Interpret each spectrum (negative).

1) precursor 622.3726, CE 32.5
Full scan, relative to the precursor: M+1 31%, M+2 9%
strong (>30%): 115.0751 152.9949 [C3H6O5P-] 283.2640 [C18H35O2-]
medium (5-30%): 78.9577 96.9682 251.0692 [C9H16O6P-] 419.2575 452.1968 535.3400 [C27H52O8P- loss of C3H5NO2]
weak (<5%): 97.8877
Assignment: Fragments are those of a phosphatidylserine. Mass fits PS 6:0_18:0, C30H58NO10P, as [M-H]-. Eluted at 2.5 min.

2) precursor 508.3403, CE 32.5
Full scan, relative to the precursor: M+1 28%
strong (>30%): 283.2642 [C18H35O2-]
medium (5-30%): 224.0687 [C7H15NO5P-] 508.3382 [C25H51NO7P- precursor]
weak (<5%): 78.9574 152.9947 168.0421 242.0798
Assignment: Likely formula C25H52NO7P ([M-H]-, ion C25H51NO7P-). Class: Glycerophospholipids. Eluted at 2.4 min.
Candidates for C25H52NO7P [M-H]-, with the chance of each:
  CCCCCCCCCCCCCCCCCC(=O)OCC(O)COP(=O)(O)OCCN(C)C 0.47
  none of these 0.53

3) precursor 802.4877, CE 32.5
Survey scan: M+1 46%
strong (>30%): 255.2330 [C16H31O2-] 802.4889 [C41H73NO12P- precursor]
medium (5-30%): 59.0125 78.9574 83.0973 109.0648 [C7H9O-] 140.0108 [C2H7NO4P-] 165.1285 [C11H17O-] 196.0366 [C9H8O5-•] 248.0594 283.2622 367.2133 372.1514 452.2805 555.6454 635.7654 800.0146
Assignment: Likely formula C41H74NO12P ([M-H]-, ion C41H73NO12P-). Eluted at 2.5 min.

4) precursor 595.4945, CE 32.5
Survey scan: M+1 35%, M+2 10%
strong (>30%): 595.4946 [C36H67O6- precursor]
medium (5-30%): 279.2318 [C18H31O2-] 297.2440 [C18H33O3-] 313.2404 315.2543 [C18H35O4-] 515.4840 [C35H63O2- loss of CH4O4] 577.4852
weak (<5%): 56.0350 63.0722 91.1025 107.1234 176.0491 268.9056 410.0590 559.4749
Assignment: Ion formula C36H67O6-; adduct and structure open. Class: Fatty Acyls. Eluted at 2.6 min.

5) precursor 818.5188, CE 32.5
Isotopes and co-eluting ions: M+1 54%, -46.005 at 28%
strong (>30%): 78.9574 152.9946 [C3H6O5P-] 283.2642 [C18H35O2-]
medium (5-30%): 311.2221 [C18H31O4-] 419.2566 [C21H40O6P-] 437.2676 [C21H42O7P-] 447.2172 [C28H31O5-] 731.4872 [C39H72O10P- loss of C3H5NO2]
weak (<5%): 96.9680 275.3058 285.2980 293.2148 683.7449
Assignment: Ion formula C42H77NO12P-; adduct and structure open. Eluted at 2.6 min.

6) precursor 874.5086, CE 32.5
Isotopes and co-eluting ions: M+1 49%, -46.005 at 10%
strong (>30%): 78.9575 152.9947 [C3H6O5P-] 283.2641 [C18H35O2-] 787.4766 [C41H72O12P- loss of C3H5NO2]
medium (5-30%): 96.9680 419.2569 [C21H40O6P-] 437.2666 [C21H42O7P-] 503.2050 [C23H36O10P-]
weak (<5%): 83.0487 109.0642 134.9839 153.0539 171.0058 297.2414 367.2123 521.2214 874.5164 [C44H77NO14P- precursor]
Assignment: Ion formula C44H77NO14P-; adduct and structure open. Class: Glycerophospholipids. Eluted at 2.5 min.

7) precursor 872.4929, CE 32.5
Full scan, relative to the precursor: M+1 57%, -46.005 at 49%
strong (>30%): 78.9575 152.9948 [C3H6O5P-] 283.2641 [C18H35O2-]
medium (5-30%): 96.9676 181.9329 419.2568 [C21H40O6P-] 437.2663 [C21H42O7P-] 501.1915 520.2381 531.3369 595.7539 648.0087 653.8051 785.4642
weak (<5%): 61.9869 84.8698 114.1399
Assignment: Ion formula C44H75NO14P-; adduct and structure open. Eluted at 2.4 min.

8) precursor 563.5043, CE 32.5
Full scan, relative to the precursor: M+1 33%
strong (>30%): 281.2485 [C18H33O2-]
weak (<5%): 137.8747 451.8505 535.8268
Assignment: Ion formula C36H67O4-; adduct and structure open. Eluted at 2.5 min.

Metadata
Source: Homo sapiens
Mass spectrometer: Thermo Q Exactive Orbitrap
Method: reversed-phase C18, negative mode
Extract: methanol
Clinical group: healthy control
Material: whole blood
This injection: sample source: Whole blood; chromatography: Reversed phase; Phenomenex Kinetex C18 (30 x 2.1mm,1.7um)
Title: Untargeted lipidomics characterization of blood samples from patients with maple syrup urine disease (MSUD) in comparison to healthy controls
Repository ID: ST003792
